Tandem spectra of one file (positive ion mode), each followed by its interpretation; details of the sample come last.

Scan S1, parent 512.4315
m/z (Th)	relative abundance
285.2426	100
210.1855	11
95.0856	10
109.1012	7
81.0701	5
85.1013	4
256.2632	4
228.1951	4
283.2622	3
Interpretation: Tentative composition C30H58NO5+. Likely class: Glycerolipids. (p = 0.81). Retention 12.2 min.
Annotated peaks: m/z 81.0701 C6H9+; m/z 85.1013 C6H13+; m/z 95.0856 C7H11+; m/z 109.1012 C8H13+; m/z 210.1855 C13H24NO+; m/z 285.2426 C17H33O3+

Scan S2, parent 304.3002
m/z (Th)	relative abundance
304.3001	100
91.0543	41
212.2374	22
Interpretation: Benzododecinium, CCCCCCCCCCCC[N+](C)(C)Cc1ccccc1 or a close isomer (C21H38N, [M]+). Likely class: Benzene and substituted derivatives. (p = 0.97). Retention 12.3 min.
Annotated peaks: m/z 91.0543 C7H7+; m/z 212.2374 C14H30N+ (loss of C7H8); m/z 304.3001 C21H38N+ (precursor)
Ranked candidates for C21H38N [M]+: Benzododecinium, CCCCCCCCCCCC[N+](C)(C)Cc1ccccc1 (97%); other (3%)

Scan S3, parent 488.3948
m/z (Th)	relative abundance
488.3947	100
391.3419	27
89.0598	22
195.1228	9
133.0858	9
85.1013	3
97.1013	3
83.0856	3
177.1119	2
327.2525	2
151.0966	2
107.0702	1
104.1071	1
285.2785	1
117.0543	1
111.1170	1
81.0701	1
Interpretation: Tentative composition C27H54NO6+. (p = 0.64). Retention 12.5 min.
Annotated peaks: m/z 83.0856 C6H11+; m/z 85.1013 C6H13+; m/z 97.1013 C7H13+; m/z 104.1071 C5H14NO+; m/z 107.0702 C4H11O3+; m/z 151.0966 C6H15O4+; m/z 195.1228 C8H19O5+; m/z 327.2525 C19H35O4+ (loss of C8H19NO2); m/z 391.3419 C22H47O5+ (loss of C5H7NO); m/z 488.3947 C27H54NO6+ (precursor)

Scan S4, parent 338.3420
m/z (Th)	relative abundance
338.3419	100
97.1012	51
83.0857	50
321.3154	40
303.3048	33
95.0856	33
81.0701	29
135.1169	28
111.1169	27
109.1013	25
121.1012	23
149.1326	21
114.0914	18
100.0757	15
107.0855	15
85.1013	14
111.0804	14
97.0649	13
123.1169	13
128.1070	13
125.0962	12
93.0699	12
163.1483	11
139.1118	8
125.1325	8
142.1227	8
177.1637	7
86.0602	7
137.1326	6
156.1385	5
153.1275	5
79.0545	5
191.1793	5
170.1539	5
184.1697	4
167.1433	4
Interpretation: C22H44NO+; most likely C22H43NO as [M+H]+. No structure assigned. Likely class: Fatty Acyls. (p = 0.97). Retention 12.5 min.
Annotated peaks: m/z 79.0545 C6H7+; m/z 81.0701 C6H9+; m/z 83.0857 C6H11+; m/z 85.1013 C6H13+; m/z 86.0602 C4H8NO+; m/z 93.0699 C7H9+; m/z 95.0856 C7H11+; m/z 97.0649 C6H9O+; m/z 97.1012 C7H13+; m/z 100.0757 C5H10NO+; m/z 107.0855 C8H11+; m/z 109.1013 C8H13+; m/z 111.0804 C7H11O+; m/z 111.1169 C8H15+; m/z 114.0914 C6H12NO+; m/z 121.1012 C9H13+; m/z 123.1169 C9H15+; m/z 125.0962 C8H13O+; m/z 125.1325 C9H17+; m/z 128.1070 C7H14NO+; m/z 135.1169 C10H15+; m/z 137.1326 C10H17+; m/z 139.1118 C9H15O+ (loss of C13H29N); m/z 142.1227 C8H16NO+ (loss of C14H28); m/z 149.1326 C11H17+ (loss of C11H27NO); m/z 153.1275 C10H17O+ (loss of C12H27N); m/z 156.1385 C9H18NO+ (loss of C13H26); m/z 163.1483 C12H19+ (loss of C10H25NO); m/z 167.1433 C11H19O+ (loss of C11H25N); m/z 170.1539 C10H20NO+ (loss of C12H24); m/z 177.1637 C13H21+ (loss of C9H23NO); m/z 184.1697 C11H22NO+ (loss of C11H22); m/z 303.3048 C22H39+ (loss of H2O + NH3); m/z 321.3154 C22H41O+ (loss of NH3); m/z 338.3419 C22H44NO+ (precursor)

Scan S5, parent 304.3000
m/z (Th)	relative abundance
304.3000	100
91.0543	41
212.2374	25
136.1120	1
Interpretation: Composition C21H38N+; not identified further. Likely class: Benzene and substituted derivatives. (p = 1.00). Retention 12.6 min.
Annotated peaks: m/z 91.0543 C7H7+; m/z 212.2374 C14H30N+ (loss of C7H8); m/z 304.3000 C21H38N+ (precursor)

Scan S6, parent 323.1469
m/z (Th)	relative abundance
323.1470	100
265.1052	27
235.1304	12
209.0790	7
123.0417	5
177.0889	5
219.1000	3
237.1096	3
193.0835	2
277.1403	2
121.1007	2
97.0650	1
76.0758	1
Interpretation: C15H24NaO6+; most likely C15H24O6 as [M+Na]+. No structure assigned. (p = 0.97). Retention 13.0 min.
Annotated peaks: m/z 97.0650 C6H9O+; m/z 121.1007 C9H13+; m/z 123.0417 C5H8NaO2+; m/z 177.0889 C9H14NaO2+ (loss of C6H10O4); m/z 193.0835 C9H14NaO3+ (loss of C6H10O3); m/z 209.0790 C9H14NaO4+ (loss of C6H10O2); m/z 219.1000 C11H16NaO3+ (loss of C4H8O3); m/z 235.1304 C12H20NaO3+ (loss of C3H4O3); m/z 237.1096 C11H18NaO4+ (loss of C4H6O2); m/z 265.1052 C12H18NaO5+ (loss of C3H6O); m/z 277.1403 C14H22NaO4+ (loss of CH2O2); m/z 323.1470 C15H24NaO6+ (precursor)

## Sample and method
MS platform: Q Exactive
Run type: blank
Dataset: DOM - Patagonia Fjord
